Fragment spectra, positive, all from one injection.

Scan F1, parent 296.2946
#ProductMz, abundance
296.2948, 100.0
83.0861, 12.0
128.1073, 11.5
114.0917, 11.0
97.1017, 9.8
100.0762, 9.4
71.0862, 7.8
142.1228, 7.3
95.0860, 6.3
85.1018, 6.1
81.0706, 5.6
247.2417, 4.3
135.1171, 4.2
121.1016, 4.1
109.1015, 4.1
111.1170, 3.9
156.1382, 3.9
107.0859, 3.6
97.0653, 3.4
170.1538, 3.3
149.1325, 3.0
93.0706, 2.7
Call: Ion C19H38NO+, likely [M+H]+ of C19H37NO; structure open. RT = 14.6 min.
Peaks: m/z 71.0862 C5H11+; m/z 81.0706 C6H9+; m/z 83.0861 C6H11+; m/z 85.1018 C6H13+; m/z 93.0706 C7H9+; m/z 95.0860 C7H11+; m/z 97.0653 C6H9O+; m/z 97.1017 C7H13+; m/z 100.0762 C5H10NO+; m/z 107.0859 C8H11+; m/z 109.1015 C8H13+; m/z 111.1170 C8H15+; m/z 114.0917 C6H12NO+; m/z 121.1016 C9H13+; m/z 128.1073 C7H14NO+; m/z 135.1171 C10H15+; m/z 142.1228 C8H16NO+; m/z 149.1325 C11H17+; m/z 156.1382 C9H18NO+; m/z 170.1538 C10H20NO+; m/z 247.2417 C18H31+ loss of CH7NO; m/z 296.2948 C19H38NO+ precursor

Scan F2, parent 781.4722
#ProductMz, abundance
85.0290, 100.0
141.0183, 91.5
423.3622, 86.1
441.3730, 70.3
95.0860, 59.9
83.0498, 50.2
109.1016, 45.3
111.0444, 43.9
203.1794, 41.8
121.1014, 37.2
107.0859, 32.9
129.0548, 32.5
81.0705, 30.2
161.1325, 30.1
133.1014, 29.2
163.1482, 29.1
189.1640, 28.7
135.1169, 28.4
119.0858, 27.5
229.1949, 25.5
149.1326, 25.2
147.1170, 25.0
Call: Ion C42H69O13+, likely [M+H]+ of C42H68O13; structure open. RT = 12.6 min.
Peaks: m/z 81.0705 C6H9+; m/z 83.0498 C5H7O+; m/z 85.0290 C4H5O2+; m/z 95.0860 C7H11+; m/z 107.0859 C8H11+; m/z 109.1016 C8H13+; m/z 111.0444 C6H7O2+; m/z 119.0858 C9H11+; m/z 121.1014 C9H13+; m/z 129.0548 C6H9O3+; m/z 133.1014 C10H13+; m/z 135.1169 C10H15+; m/z 141.0183 C6H5O4+; m/z 147.1170 C11H15+; m/z 149.1326 C11H17+; m/z 161.1325 C12H17+; m/z 163.1482 C12H19+; m/z 189.1640 C14H21+; m/z 203.1794 C15H23+; m/z 229.1949 C17H25+; m/z 423.3622 C30H47O+; m/z 441.3730 C30H49O2+

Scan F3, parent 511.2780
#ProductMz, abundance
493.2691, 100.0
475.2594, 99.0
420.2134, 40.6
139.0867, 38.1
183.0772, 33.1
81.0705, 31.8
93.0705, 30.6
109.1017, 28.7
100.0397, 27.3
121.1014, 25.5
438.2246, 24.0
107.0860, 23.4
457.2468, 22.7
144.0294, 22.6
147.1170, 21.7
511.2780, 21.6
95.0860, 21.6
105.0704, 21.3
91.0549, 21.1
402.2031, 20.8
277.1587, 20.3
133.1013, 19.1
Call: Ion C29H39N2O6+, likely [M+H]+ of C29H38N2O6; structure open. RT = 12.5 min.
Peaks: m/z 81.0705 C6H9+; m/z 91.0549 C7H7+; m/z 93.0705 C7H9+; m/z 95.0860 C7H11+; m/z 100.0397 C4H6NO2+; m/z 105.0704 C8H9+; m/z 107.0860 C8H11+; m/z 109.1017 C8H13+; m/z 121.1014 C9H13+; m/z 133.1013 C10H13+; m/z 139.0867 C7H11N2O+; m/z 144.0294 C5H6NO4+; m/z 147.1170 C11H15+; m/z 183.0772 C8H11N2O3+; m/z 277.1587 C20H21O+; m/z 402.2031 C23H30O6+•; m/z 457.2468 C26H35NO6+•; m/z 475.2594 C29H35N2O4+ loss of 2 H2O; m/z 493.2691 C29H37N2O5+ loss of H2O; m/z 511.2780 C29H39N2O6+ precursor

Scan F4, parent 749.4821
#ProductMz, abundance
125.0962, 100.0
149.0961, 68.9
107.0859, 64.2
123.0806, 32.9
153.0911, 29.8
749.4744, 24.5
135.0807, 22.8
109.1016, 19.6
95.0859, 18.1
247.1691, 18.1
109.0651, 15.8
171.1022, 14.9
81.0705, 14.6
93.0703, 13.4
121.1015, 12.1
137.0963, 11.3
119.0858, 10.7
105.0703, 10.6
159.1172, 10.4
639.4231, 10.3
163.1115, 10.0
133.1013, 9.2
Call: Ion formula C42H69O11+; adduct and structure open. RT = 13.4 min.
Peaks: m/z 81.0705 C6H9+; m/z 93.0703 C7H9+; m/z 95.0859 C7H11+; m/z 105.0703 C8H9+; m/z 107.0859 C8H11+; m/z 109.0651 C7H9O+; m/z 109.1016 C8H13+; m/z 119.0858 C9H11+; m/z 121.1015 C9H13+; m/z 123.0806 C8H11O+; m/z 125.0962 C8H13O+; m/z 133.1013 C10H13+; m/z 135.0807 C9H11O+; m/z 137.0963 C9H13O+; m/z 149.0961 C10H13O+; m/z 153.0911 C9H13O2+; m/z 159.1172 C12H15+; m/z 163.1115 C11H15O+; m/z 171.1022 C9H15O3+; m/z 247.1691 C16H23O2+

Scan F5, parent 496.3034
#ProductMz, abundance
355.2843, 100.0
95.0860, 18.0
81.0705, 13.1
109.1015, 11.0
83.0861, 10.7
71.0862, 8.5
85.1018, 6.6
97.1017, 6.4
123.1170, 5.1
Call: Ion formula C23H47NO8P+; adduct and structure open. Class: Glycerophospholipids. RT = 13.1 min.
Peaks: m/z 71.0862 C5H11+; m/z 81.0705 C6H9+; m/z 83.0861 C6H11+; m/z 85.1018 C6H13+; m/z 95.0860 C7H11+; m/z 97.1017 C7H13+; m/z 109.1015 C8H13+; m/z 123.1170 C9H15+; m/z 355.2843 C21H39O4+

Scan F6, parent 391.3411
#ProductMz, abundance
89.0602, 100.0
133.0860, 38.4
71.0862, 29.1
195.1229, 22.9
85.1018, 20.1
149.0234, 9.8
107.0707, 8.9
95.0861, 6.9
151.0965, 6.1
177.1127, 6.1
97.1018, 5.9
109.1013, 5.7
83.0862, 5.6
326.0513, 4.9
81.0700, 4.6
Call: Ion formula C22H47O5+; adduct and structure open. Class: Organooxygen compounds. RT = 14.4 min.
Peaks: m/z 71.0862 C5H11+; m/z 81.0700 C6H9+; m/z 83.0862 C6H11+; m/z 85.1018 C6H13+; m/z 95.0861 C7H11+; m/z 97.1018 C7H13+; m/z 107.0707 C4H11O3+; m/z 109.1013 C8H13+; m/z 151.0965 C6H15O4+; m/z 195.1229 C8H19O5+

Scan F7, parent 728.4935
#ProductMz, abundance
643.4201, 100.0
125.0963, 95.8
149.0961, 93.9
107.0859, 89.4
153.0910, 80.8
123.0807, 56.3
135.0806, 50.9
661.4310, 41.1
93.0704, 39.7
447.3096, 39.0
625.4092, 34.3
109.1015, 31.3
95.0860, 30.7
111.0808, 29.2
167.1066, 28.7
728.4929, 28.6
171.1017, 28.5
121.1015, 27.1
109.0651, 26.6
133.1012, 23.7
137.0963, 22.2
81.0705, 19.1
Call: Ion C39H70NO11+, likely [M+NH4]+ of C39H66O11; structure open. RT = 14.8 min.
Peaks: m/z 81.0705 C6H9+; m/z 93.0704 C7H9+; m/z 95.0860 C7H11+; m/z 107.0859 C8H11+; m/z 109.0651 C7H9O+; m/z 109.1015 C8H13+; m/z 111.0808 C7H11O+; m/z 121.1015 C9H13+; m/z 123.0807 C8H11O+; m/z 125.0963 C8H13O+; m/z 133.1012 C10H13+; m/z 135.0806 C9H11O+; m/z 137.0963 C9H13O+; m/z 149.0961 C10H13O+; m/z 153.0910 C9H13O2+; m/z 167.1066 C10H15O2+; m/z 171.1017 C9H15O3+; m/z 625.4092 C38H57O7+; m/z 643.4201 C38H59O8+ loss of CH11NO3; m/z 661.4310 C38H61O9+ loss of CH9NO2; m/z 728.4929 C39H70NO11+ precursor

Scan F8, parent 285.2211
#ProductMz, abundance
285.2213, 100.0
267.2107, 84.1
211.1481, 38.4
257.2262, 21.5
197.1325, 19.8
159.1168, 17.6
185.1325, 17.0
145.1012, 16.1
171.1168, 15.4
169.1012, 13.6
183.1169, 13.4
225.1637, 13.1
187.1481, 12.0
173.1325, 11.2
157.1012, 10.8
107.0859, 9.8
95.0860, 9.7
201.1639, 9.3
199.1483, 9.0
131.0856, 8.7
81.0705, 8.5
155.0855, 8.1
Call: Ion formula C20H29O+; adduct and structure open. Class: Fatty Acyls. RT = 12.5 min.
Peaks: m/z 81.0705 C6H9+; m/z 95.0860 C7H11+; m/z 107.0859 C8H11+; m/z 131.0856 C10H11+; m/z 145.1012 C11H13+; m/z 155.0855 C12H11+; m/z 157.1012 C12H13+; m/z 159.1168 C12H15+; m/z 169.1012 C13H13+; m/z 171.1168 C13H15+; m/z 173.1325 C13H17+; m/z 183.1169 C14H15+; m/z 185.1325 C14H17+; m/z 187.1481 C14H19+ loss of C6H10O; m/z 197.1325 C15H17+ loss of C5H12O; m/z 199.1483 C15H19+ loss of C5H10O; m/z 201.1639 C15H21+ loss of C5H8O; m/z 211.1481 C16H19+ loss of C4H10O; m/z 225.1637 C17H21+ loss of C3H8O; m/z 257.2262 C19H29+ loss of CO; m/z 267.2107 C20H27+ loss of H2O; m/z 285.2213 C20H29O+ precursor

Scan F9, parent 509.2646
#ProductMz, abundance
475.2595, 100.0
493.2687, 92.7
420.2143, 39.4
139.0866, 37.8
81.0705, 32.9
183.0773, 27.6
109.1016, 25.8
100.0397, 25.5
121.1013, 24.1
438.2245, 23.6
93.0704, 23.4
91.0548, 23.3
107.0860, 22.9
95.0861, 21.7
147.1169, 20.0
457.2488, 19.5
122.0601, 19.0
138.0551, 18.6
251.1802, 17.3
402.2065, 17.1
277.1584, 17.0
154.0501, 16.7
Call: Level 2: C29H36N2O6 | [M+H]+ | CC(=O)C1C(C)CC2C1C=CC1C3CC=CC(=O)NCCC(O)c4[nH]c(O)c(c4O)C(=O)C=CC3CC12. RT = 12.6 min.
Peaks: m/z 81.0705 C6H9+; m/z 91.0548 C7H7+; m/z 93.0704 C7H9+; m/z 95.0861 C7H11+; m/z 100.0397 C4H6NO2+; m/z 107.0860 C8H11+; m/z 109.1016 C8H13+; m/z 121.1013 C9H13+; m/z 122.0601 C7H8NO+; m/z 138.0551 C7H8NO2+; m/z 139.0866 C7H11N2O+; m/z 147.1169 C11H15+; m/z 154.0501 C7H8NO3+; m/z 183.0773 C8H11N2O3+; m/z 251.1802 C19H23+; m/z 277.1584 C20H21O+; m/z 402.2065 C26H28NO3+

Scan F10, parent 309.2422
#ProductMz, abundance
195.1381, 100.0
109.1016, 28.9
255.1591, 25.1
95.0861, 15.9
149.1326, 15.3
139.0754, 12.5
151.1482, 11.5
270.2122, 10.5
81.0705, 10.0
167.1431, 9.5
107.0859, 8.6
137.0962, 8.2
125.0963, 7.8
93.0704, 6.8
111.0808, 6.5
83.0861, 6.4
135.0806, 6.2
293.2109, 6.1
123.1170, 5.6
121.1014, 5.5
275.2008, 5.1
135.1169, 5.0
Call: Ion formula C19H33O3+; adduct and structure open. RT = 12.5 min.
Peaks: m/z 81.0705 C6H9+; m/z 83.0861 C6H11+; m/z 93.0704 C7H9+; m/z 95.0861 C7H11+; m/z 107.0859 C8H11+; m/z 109.1016 C8H13+; m/z 111.0808 C7H11O+; m/z 121.1014 C9H13+; m/z 123.1170 C9H15+; m/z 125.0963 C8H13O+; m/z 135.0806 C9H11O+; m/z 135.1169 C10H15+; m/z 137.0962 C9H13O+; m/z 139.0754 C8H11O2+; m/z 149.1326 C11H17+; m/z 151.1482 C11H19+; m/z 167.1431 C11H19O+; m/z 195.1381 C12H19O2+; m/z 275.2008 C18H27O2+ loss of CH6O; m/z 293.2109 C18H29O3+ loss of CH4

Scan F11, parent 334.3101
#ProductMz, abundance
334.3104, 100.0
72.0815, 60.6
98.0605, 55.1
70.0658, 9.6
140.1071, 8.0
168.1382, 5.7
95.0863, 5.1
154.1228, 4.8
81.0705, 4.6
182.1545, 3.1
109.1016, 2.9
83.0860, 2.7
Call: Ion formula C22H40NO+; adduct and structure open. Class: Pyrrolidines. RT = 15.1 min.
Peaks: m/z 70.0658 C4H8N+; m/z 72.0815 C4H10N+; m/z 81.0705 C6H9+; m/z 83.0860 C6H11+; m/z 95.0863 C7H11+; m/z 98.0605 C5H8NO+; m/z 109.1016 C8H13+; m/z 140.1071 C8H14NO+; m/z 154.1228 C9H16NO+; m/z 168.1382 C10H18NO+; m/z 182.1545 C11H20NO+; m/z 334.3104 C22H40NO+ precursor

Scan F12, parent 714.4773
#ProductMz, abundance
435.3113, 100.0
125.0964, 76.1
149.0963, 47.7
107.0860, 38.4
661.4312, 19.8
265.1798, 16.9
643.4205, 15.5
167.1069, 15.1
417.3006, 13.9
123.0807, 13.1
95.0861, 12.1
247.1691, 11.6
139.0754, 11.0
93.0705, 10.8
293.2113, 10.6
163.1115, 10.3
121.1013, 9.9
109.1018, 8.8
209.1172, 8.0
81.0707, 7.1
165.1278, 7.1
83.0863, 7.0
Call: Ion C38H68NO11+, likely [M+NH4]+ of C38H64O11; structure open. RT = 14.9 min.
Peaks: m/z 81.0707 C6H9+; m/z 83.0863 C6H11+; m/z 93.0705 C7H9+; m/z 95.0861 C7H11+; m/z 107.0860 C8H11+; m/z 109.1018 C8H13+; m/z 121.1013 C9H13+; m/z 123.0807 C8H11O+; m/z 125.0964 C8H13O+; m/z 139.0754 C8H11O2+; m/z 149.0963 C10H13O+; m/z 163.1115 C11H15O+; m/z 165.1278 C11H17O+; m/z 167.1069 C10H15O2+; m/z 209.1172 C12H17O3+; m/z 247.1691 C16H23O2+; m/z 265.1798 C16H25O3+; m/z 293.2113 C18H29O3+; m/z 417.3006 C26H41O4+; m/z 435.3113 C26H43O5+; m/z 643.4205 C38H59O8+ loss of H9NO3; m/z 661.4312 C38H61O9+ loss of 2 H2O + NH3

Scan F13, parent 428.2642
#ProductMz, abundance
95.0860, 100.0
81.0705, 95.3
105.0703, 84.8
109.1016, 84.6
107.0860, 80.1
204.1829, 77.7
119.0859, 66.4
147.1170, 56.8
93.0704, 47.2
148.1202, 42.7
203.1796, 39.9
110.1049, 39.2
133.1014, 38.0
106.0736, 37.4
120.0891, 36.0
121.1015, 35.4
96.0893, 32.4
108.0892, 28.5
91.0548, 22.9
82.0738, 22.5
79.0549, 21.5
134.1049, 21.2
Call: Ion C22H38NO7+, likely [M+NH4]+ of C22H34O7; structure open. RT = 12.6 min.
Peaks: m/z 79.0549 C6H7+; m/z 81.0705 C6H9+; m/z 91.0548 C7H7+; m/z 93.0704 C7H9+; m/z 95.0860 C7H11+; m/z 105.0703 C8H9+; m/z 107.0860 C8H11+; m/z 109.1016 C8H13+; m/z 119.0859 C9H11+; m/z 121.1015 C9H13+; m/z 133.1014 C10H13+; m/z 147.1170 C11H15+; m/z 203.1796 C15H23+

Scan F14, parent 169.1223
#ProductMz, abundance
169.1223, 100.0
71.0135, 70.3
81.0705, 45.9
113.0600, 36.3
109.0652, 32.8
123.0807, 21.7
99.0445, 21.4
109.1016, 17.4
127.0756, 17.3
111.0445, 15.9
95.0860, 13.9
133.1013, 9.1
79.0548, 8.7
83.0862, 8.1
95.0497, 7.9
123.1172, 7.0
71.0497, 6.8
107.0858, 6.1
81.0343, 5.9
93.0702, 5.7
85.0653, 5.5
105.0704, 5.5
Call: Ion C10H17O2+, likely [M+H]+ of C10H16O2; structure open. RT = 12.8 min.
Peaks: m/z 71.0135 C3H3O2+ loss of C7H14; m/z 71.0497 C4H7O+ loss of C6H10O; m/z 79.0548 C6H7+ loss of C4H10O2; m/z 81.0343 C5H5O+ loss of C5H12O; m/z 81.0705 C6H9+ loss of C4H8O2; m/z 83.0862 C6H11+ loss of C4H6O2; m/z 85.0653 C5H9O+ loss of C5H8O; m/z 93.0702 C7H9+ loss of C3H8O2; m/z 95.0497 C6H7O+ loss of C4H10O; m/z 95.0860 C7H11+ loss of C3H6O2; m/z 99.0445 C5H7O2+ loss of C5H10; m/z 105.0704 C8H9+ loss of C2H8O2; m/z 107.0858 C8H11+ loss of C2H6O2; m/z 109.0652 C7H9O+ loss of C3H8O; m/z 109.1016 C8H13+ loss of C2H4O2; m/z 111.0445 C6H7O2+ loss of C4H10; m/z 113.0600 C6H9O2+ loss of C4H8; m/z 123.0807 C8H11O+ loss of C2H6O; m/z 123.1172 C9H15+ loss of CH2O2; m/z 127.0756 C7H11O2+ loss of C3H6; m/z 133.1013 C10H13+ loss of 2 H2O; m/z 169.1223 C10H17O2+ precursor

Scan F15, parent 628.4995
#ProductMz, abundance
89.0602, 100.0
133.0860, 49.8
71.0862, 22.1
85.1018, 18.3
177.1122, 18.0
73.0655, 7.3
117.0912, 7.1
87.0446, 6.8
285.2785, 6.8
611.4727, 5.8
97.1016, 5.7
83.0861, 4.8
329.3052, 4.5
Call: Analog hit: Polidocanol | CCCCCCCCCCCCOCCOCCOCCOCCOCCOCCOCCOCCOCCO | [M+NH4]+ | delta +28.0313 | +C2H4. Ion C32H70NO10+, neutral C32H66O10. Most simply C2H4 more (chain two carbons longer, or two methyls), position undetermined. The formula is firmer than the structure. RT = 14.3 min.
Peaks: m/z 71.0862 C5H11+; m/z 73.0655 C4H9O+; m/z 83.0861 C6H11+; m/z 85.1018 C6H13+; m/z 87.0446 C4H7O2+; m/z 89.0602 C4H9O2+; m/z 97.1016 C7H13+; m/z 117.0912 C6H13O2+; m/z 133.0860 C6H13O3+; m/z 177.1122 C8H17O4+; m/z 285.2785 C18H37O2+; m/z 329.3052 C20H41O3+; m/z 611.4727 C32H67O10+ loss of NH3

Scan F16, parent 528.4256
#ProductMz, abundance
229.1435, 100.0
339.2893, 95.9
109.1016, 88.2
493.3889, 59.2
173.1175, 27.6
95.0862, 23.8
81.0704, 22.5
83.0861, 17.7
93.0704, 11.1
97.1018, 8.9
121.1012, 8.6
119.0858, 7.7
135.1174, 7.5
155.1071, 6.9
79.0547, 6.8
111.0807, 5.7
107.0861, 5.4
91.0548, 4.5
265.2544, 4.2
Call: Ion formula C30H58NO6+; adduct and structure open. Class: Glycerolipids. RT = 14.8 min.
Peaks: m/z 79.0547 C6H7+; m/z 81.0704 C6H9+; m/z 83.0861 C6H11+; m/z 91.0548 C7H7+; m/z 93.0704 C7H9+; m/z 95.0862 C7H11+; m/z 97.1018 C7H13+; m/z 107.0861 C8H11+; m/z 109.1016 C8H13+; m/z 111.0807 C7H11O+; m/z 119.0858 C9H11+; m/z 121.1012 C9H13+; m/z 135.1174 C10H15+; m/z 155.1071 C9H15O2+; m/z 173.1175 C9H17O3+; m/z 229.1435 C12H21O4+; m/z 339.2893 C21H39O3+; m/z 493.3889 C30H53O5+ loss of H2O + NH3

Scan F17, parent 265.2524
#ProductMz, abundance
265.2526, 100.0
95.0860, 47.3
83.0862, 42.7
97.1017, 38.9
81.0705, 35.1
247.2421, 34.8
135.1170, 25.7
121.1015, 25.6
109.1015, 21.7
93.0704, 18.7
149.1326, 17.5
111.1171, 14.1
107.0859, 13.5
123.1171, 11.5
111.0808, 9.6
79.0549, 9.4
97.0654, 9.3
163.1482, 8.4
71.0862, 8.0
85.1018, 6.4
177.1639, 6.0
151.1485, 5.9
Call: C18H34O2, seen as [M+H-H2O]+: FA 18:1. Double-bond position and branching are not determined. Class: fatty acid. RT = 14.5 min.
Peaks: m/z 71.0862 C5H11+; m/z 79.0549 C6H7+; m/z 81.0705 C6H9+; m/z 83.0862 C6H11+; m/z 85.1018 C6H13+; m/z 93.0704 C7H9+; m/z 95.0860 C7H11+; m/z 97.0654 C6H9O+; m/z 97.1017 C7H13+; m/z 107.0859 C8H11+; m/z 109.1015 C8H13+; m/z 111.0808 C7H11O+; m/z 111.1171 C8H15+; m/z 121.1015 C9H13+; m/z 123.1171 C9H15+; m/z 135.1170 C10H15+; m/z 149.1326 C11H17+; m/z 151.1485 C11H19+; m/z 163.1482 C12H19+; m/z 177.1639 C13H21+ loss of C5H12O; m/z 247.2421 C18H31+ loss of H2O; m/z 265.2526 C18H33O+ precursor

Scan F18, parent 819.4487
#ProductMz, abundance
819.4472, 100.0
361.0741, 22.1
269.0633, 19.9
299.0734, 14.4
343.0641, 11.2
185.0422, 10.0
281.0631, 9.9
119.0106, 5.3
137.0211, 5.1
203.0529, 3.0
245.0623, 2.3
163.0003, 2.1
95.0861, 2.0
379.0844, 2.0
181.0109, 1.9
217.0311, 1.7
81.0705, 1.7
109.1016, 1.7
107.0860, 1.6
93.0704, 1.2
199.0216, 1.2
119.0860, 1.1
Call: Ion C42H68NaO14+, likely [M+Na]+ of C42H68O14; structure open. Class: Prenol lipids. RT = 13.4 min.
Peaks: m/z 81.0705 C6H9+; m/z 93.0704 C7H9+; m/z 95.0861 C7H11+; m/z 107.0860 C8H11+; m/z 109.1016 C8H13+; m/z 119.0106 C5H4NaO2+; m/z 119.0860 C9H11+; m/z 137.0211 C5H6NaO3+; m/z 163.0003 C6H4NaO4+; m/z 181.0109 C6H6NaO5+; m/z 185.0422 C6H10NaO5+; m/z 199.0216 C6H8NaO6+; m/z 203.0529 C6H12NaO6+; m/z 269.0633 C10H14NaO7+; m/z 281.0631 C11H14NaO7+; m/z 299.0734 C11H16NaO8+; m/z 343.0641 C12H16NaO10+; m/z 361.0741 C12H18NaO11+; m/z 379.0844 C12H20NaO12+; m/z 819.4472 C42H68NaO14+ precursor
Structure candidates for C42H68O14 [M+Na]+, most likely first: Soyasaponin III, CC1(C)CC(O)C2(C)CCC3(C)C(=CCC4C5(C)CCC(OC6OC(C(=O)O)C(O)C(O)C6OC6OC(CO)C(O)C(O)C6O)C(C)(CO)C5CCC43C)C2C1 0.47; CC1(C)CCC2(CO)C(O)CC3(C)C(=CCC4C5(C)CCC(OC6OC(C(=O)O)C(O)C(O)C6OC6OC(CO)C(O)C(O)C6O)C(C)(C)C5CCC43C)C2C1 0.05; CC1(C)CCC2(C(=O)O)CCC3(C)C(CCC4C5(C)CCCC(C)(OC6OC(C(=O)O)C(O)C(O)C6OC6OC(CO)C(O)C(O)C6O)C5CCC43C)C2(C)C1 0.04; something else 0.44

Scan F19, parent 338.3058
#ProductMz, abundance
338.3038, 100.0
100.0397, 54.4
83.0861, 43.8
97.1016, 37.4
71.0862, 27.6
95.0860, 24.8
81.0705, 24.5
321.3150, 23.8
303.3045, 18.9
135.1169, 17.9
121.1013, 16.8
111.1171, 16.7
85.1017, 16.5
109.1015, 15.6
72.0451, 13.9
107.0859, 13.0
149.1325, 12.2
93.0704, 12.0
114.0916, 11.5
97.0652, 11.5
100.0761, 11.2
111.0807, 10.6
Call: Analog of FA 18:1 amide; mass difference +56.0262, +C3H4O. So [M+H]+ of C21H39NO2. The formula is firmer than the structure. RT = 14.8 min.
Peaks: m/z 71.0862 C5H11+; m/z 72.0451 C3H6NO+; m/z 81.0705 C6H9+; m/z 83.0861 C6H11+; m/z 85.1017 C6H13+; m/z 93.0704 C7H9+; m/z 95.0860 C7H11+; m/z 97.0652 C6H9O+; m/z 97.1016 C7H13+; m/z 100.0761 C5H10NO+; m/z 107.0859 C8H11+; m/z 109.1015 C8H13+; m/z 111.0807 C7H11O+; m/z 111.1171 C8H15+; m/z 114.0916 C6H12NO+; m/z 121.1013 C9H13+; m/z 135.1169 C10H15+; m/z 149.1325 C11H17+; m/z 338.3038 C21H40NO2+ precursor

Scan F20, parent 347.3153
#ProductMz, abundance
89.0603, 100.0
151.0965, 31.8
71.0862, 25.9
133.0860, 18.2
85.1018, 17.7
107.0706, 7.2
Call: Ion formula C20H43O4+; adduct and structure open. Class: Organooxygen compounds. RT = 14.4 min.
Peaks: m/z 71.0862 C5H11+; m/z 85.1018 C6H13+; m/z 107.0706 C4H11O3+; m/z 151.0965 C6H15O4+

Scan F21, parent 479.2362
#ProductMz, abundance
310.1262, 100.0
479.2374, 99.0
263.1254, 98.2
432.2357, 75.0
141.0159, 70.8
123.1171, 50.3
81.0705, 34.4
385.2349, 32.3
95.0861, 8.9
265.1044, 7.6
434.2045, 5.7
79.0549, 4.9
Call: Ion C22H36N2NaO8+, likely [M+Na]+ of C22H36N2O8; structure open. Class: Prenol lipids. RT = 12.7 min.
Peaks: m/z 79.0549 C6H7+; m/z 81.0705 C6H9+; m/z 95.0861 C7H11+; m/z 123.1171 C9H15+; m/z 141.0159 C4H6NaO4+; m/z 263.1254 C13H20NaO4+; m/z 310.1262 C13H21NNaO6+; m/z 385.2349 C19H33N2O6+ loss of C3H3NaO2; m/z 479.2374 C22H36N2NaO8+ precursor

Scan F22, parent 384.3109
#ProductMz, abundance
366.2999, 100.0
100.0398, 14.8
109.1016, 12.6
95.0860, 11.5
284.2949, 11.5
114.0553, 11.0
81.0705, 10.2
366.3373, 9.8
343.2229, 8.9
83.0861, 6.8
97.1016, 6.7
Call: Ion formula C22H42NO4+; adduct and structure open. RT = 12.7 min.
Peaks: m/z 81.0705 C6H9+; m/z 83.0861 C6H11+; m/z 95.0860 C7H11+; m/z 97.1016 C7H13+; m/z 100.0398 C4H6NO2+; m/z 109.1016 C8H13+; m/z 114.0553 C5H8NO2+; m/z 284.2949 C18H38NO+; m/z 366.2999 C22H40NO3+ loss of H2O

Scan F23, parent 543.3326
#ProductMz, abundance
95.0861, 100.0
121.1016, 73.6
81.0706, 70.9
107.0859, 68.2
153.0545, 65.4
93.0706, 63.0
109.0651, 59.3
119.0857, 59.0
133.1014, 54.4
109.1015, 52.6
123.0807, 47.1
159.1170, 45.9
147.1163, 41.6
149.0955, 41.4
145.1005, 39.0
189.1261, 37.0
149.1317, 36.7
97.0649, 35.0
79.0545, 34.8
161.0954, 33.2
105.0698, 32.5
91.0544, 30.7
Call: Ion formula C32H47O7+; adduct and structure open. RT = 14.5 min.
Peaks: m/z 79.0545 C6H7+; m/z 81.0706 C6H9+; m/z 91.0544 C7H7+; m/z 93.0706 C7H9+; m/z 95.0861 C7H11+; m/z 97.0649 C6H9O+; m/z 105.0698 C8H9+; m/z 107.0859 C8H11+; m/z 109.0651 C7H9O+; m/z 109.1015 C8H13+; m/z 119.0857 C9H11+; m/z 121.1016 C9H13+; m/z 123.0807 C8H11O+; m/z 133.1014 C10H13+; m/z 145.1005 C11H13+; m/z 147.1163 C11H15+; m/z 149.0955 C10H13O+; m/z 149.1317 C11H17+; m/z 153.0545 C8H9O3+; m/z 159.1170 C12H15+; m/z 161.0954 C11H13O+

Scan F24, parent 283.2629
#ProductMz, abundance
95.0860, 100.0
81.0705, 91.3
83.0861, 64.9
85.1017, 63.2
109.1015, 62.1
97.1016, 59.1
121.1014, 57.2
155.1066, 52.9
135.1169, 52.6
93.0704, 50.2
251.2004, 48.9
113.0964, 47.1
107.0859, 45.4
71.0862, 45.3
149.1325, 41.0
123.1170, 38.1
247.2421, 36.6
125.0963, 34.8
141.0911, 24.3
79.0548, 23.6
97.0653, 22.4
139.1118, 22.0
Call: Ion C18H35O2+, likely [M+H]+ of C18H34O2; structure open. RT = 13.0 min.
Peaks: m/z 71.0862 C5H11+; m/z 79.0548 C6H7+; m/z 81.0705 C6H9+; m/z 83.0861 C6H11+; m/z 85.1017 C6H13+; m/z 93.0704 C7H9+; m/z 95.0860 C7H11+; m/z 97.0653 C6H9O+; m/z 97.1016 C7H13+; m/z 107.0859 C8H11+; m/z 109.1015 C8H13+; m/z 113.0964 C7H13O+; m/z 121.1014 C9H13+; m/z 123.1170 C9H15+; m/z 125.0963 C8H13O+; m/z 135.1169 C10H15+; m/z 139.1118 C9H15O+; m/z 141.0911 C8H13O2+; m/z 149.1325 C11H17+; m/z 155.1066 C9H15O2+; m/z 247.2421 C18H31+ loss of 2 H2O

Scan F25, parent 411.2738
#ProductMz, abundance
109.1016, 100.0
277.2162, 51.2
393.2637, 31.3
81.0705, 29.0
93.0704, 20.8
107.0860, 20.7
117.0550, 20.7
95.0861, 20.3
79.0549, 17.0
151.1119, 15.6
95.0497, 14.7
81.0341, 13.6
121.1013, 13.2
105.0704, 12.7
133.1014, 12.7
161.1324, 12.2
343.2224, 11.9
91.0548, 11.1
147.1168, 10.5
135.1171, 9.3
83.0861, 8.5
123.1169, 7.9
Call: Ion formula C23H39O6+; adduct and structure open. RT = 12.7 min.
Peaks: m/z 79.0549 C6H7+; m/z 81.0341 C5H5O+; m/z 81.0705 C6H9+; m/z 83.0861 C6H11+; m/z 91.0548 C7H7+; m/z 93.0704 C7H9+; m/z 95.0497 C6H7O+; m/z 95.0861 C7H11+; m/z 105.0704 C8H9+; m/z 107.0860 C8H11+; m/z 109.1016 C8H13+; m/z 117.0550 C5H9O3+; m/z 121.1013 C9H13+; m/z 123.1169 C9H15+; m/z 133.1014 C10H13+; m/z 135.1171 C10H15+; m/z 147.1168 C11H15+; m/z 151.1119 C10H15O+; m/z 161.1324 C12H17+; m/z 277.2162 C18H29O2+; m/z 393.2637 C23H37O5+ loss of H2O

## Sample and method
Sample origin: Streptomyces clavuligerus
Mass spectrometer: Q Exactive
This injection: extract: methanol; genotype: nocE overexpression
Title: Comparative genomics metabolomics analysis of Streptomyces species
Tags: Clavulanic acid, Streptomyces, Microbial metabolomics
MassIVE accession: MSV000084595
